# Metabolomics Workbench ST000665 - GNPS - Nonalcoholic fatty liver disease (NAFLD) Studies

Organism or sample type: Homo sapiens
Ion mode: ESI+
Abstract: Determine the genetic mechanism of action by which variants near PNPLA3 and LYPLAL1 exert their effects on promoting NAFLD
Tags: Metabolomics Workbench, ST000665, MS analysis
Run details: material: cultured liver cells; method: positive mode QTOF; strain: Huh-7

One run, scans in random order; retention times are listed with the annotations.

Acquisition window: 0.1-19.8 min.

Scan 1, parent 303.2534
strong (>30%): 285.2425 [C17H33O3+] 211.2049 [C14H27O+]
medium (5-30%): 303.2525 [C17H35O4+ (precursor)] 57.0721 71.0867 95.0865 [C7H11+] 229.2161 [C14H29O2+] 85.1012 [C6H13+] 109.1009 [C8H13+]
weak (<5%): 123.1183 81.0713
Annotation: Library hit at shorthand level: MG 14:0 | C17H34O4 | [M+H]+. Class: monoacylglycerol. Retention time: 110 s.

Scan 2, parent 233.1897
strong (>30%): 163.1115 [C11H15O+] 107.0500 [C7H7O+] 135.0805 [C9H11O+] 233.1909 [C16H25O+ (precursor)]
medium (5-30%): 149.0967 [C10H13O+] 77.0397 [C6H5+] 121.0662 177.1287 [C12H17O+]
weak (<5%): 103.0567 79.0573 113.9522
Annotation: The ion is C16H25O+. (p = 1.00). Retention time: 81 s.

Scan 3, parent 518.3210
strong (>30%): 518.3212 [C24H50NNaO7P+ (precursor)] 459.2484 [C21H41NaO7P+]
medium (5-30%): 104.1084 313.2734 [C19H37O3+] 146.9819 [C2H5NaO4P+]
Annotation: Lipid LPC 16:0 (C24H50NO7P, [M+Na]+), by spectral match. Class: lysophosphatidylcholine. Retention time: 102 s.

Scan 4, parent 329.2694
strong (>30%): 311.2586 [C19H35O3+] 237.2217 [C16H29O+] 329.2700 [C19H37O4+ (precursor)] 219.2109 [C16H27+] 121.1008 [C9H13+] 135.1162 [C10H15+]
medium (5-30%): 255.2324 [C16H31O2+] 149.1329 [C11H17+] 95.0856 [C7H11+] 81.0705 [C6H9+] 83.0859 [C6H11+] 67.0561 123.1177 [C9H15+] 69.0717 137.1329 [C10H17+] 55.0556 163.1481 [C12H19+] 93.0701 [C7H9+] 107.0858 [C8H11+] 97.1006 [C7H13+] 79.0552 [C6H7+] 109.1008 [C8H13+]
Annotation: The ion is C19H37O4+. Class: Glycerolipids. (p = 1.00). Retention time: 119 s.

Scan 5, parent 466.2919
strong (>30%): 466.2920 [C22H45NO7P+ (precursor)] 184.0725 [C9H12O4+•]
medium (5-30%): 393.0879 448.2831 [C22H43NO6P+] 449.1461
weak (<5%): 406.1992 100.1131 [C6H14N+] 406.1429 104.1070 [C5H14NO+] 195.0308 124.9983 283.0920 86.0996 88.0768 [C4H10NO+] 384.2026 337.0242 431.3171 449.3084 449.3488 385.3031 149.0610
Annotation: Lipid: LPC 14:1 (C22H44NO7P, [M+H]+). Retention time: 52 s.

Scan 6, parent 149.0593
strong (>30%): 149.0607 [C9H9O2+ (precursor)] 105.0338 [C7H5O+] 77.0397 [C6H5+]
medium (5-30%): 121.0278 [C7H5O2+] 65.0413 51.0260
weak (<5%): 53.0419 50.0175
Annotation: The ion is C9H9O2+. May be an in-source fragment. (p = 1.00). Retention time: 45 s.

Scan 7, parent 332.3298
strong (>30%): 117.0703 [C9H9+] 315.1747
medium (5-30%): 332.3284 [C23H42N+ (precursor)] 91.0553 [C7H7+] 115.0537 195.1176
Annotation: [M]+ of C23H42N: Benzyl-dimethyl-tetradecylammonium, CCCCCCCCCCCCCC[N+](C)(C)Cc1ccccc1, or an isomer much like it. Class: Benzene and substituted derivatives. (p = 0.90). Retention time: 92 s.
Possible structures for C23H42N [M]+ (probability): 0.90 Benzyl-dimethyl-tetradecylammonium, CCCCCCCCCCCCCC[N+](C)(C)Cc1ccccc1 | 0.10 other

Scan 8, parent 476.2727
strong (>30%): 476.2753 [C21H44NNaO7P+ (precursor)] 433.2336 [C19H39NaO7P+]
medium (5-30%): 415.2233 [C19H37NaO6P+] 313.2749 [C19H37O3+]
weak (<5%): 353.2735 195.0031 [C3H9NaO6P+]
Annotation: LPE 16:0, C21H44NO7P, [M+Na]+ (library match). Class: lysophosphatidylethanolamine. Retention time: 101 s.

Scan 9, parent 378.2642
strong (>30%): 100.1127 [C6H14N+] 378.2625 [C22H36NO4+ (precursor)]
medium (5-30%): 279.0929 83.0868 256.9657 257.9706
weak (<5%): 201.0479
Annotation: C22H36NO4+; most likely C22H35NO4 as [M+H]+. No structure assigned. Class: Benzene and substituted derivatives. (p = 0.94). Retention time: 72 s.

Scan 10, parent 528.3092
strong (>30%): 528.3063 [C27H47NO7P+ (precursor)] 387.2888 [C25H39O3+]
medium (5-30%): 469.2889 510.2993 [C27H45NO6P+]
weak (<5%): 339.2921 356.2974
Annotation: Lipid: LPE 22:5 (C27H46NO7P, [M+H]+). Double-bond position and branching are not determined. Retention time: 98 s.

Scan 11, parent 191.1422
strong (>30%): 107.0498 [C7H7O+] 135.0798 [C9H11O+] 191.1429 [C13H19O+ (precursor)] 121.0644 [C8H9O+] 149.0962 [C10H13O+]
medium (5-30%): 77.0390 [C6H5+] 103.0537 [C8H7+] 91.0541 [C7H7+]
weak (<5%): 93.0710 [C7H9+] 79.0563
Annotation: The ion is C13H19O+. (p = 1.00). Retention time: 45 s.
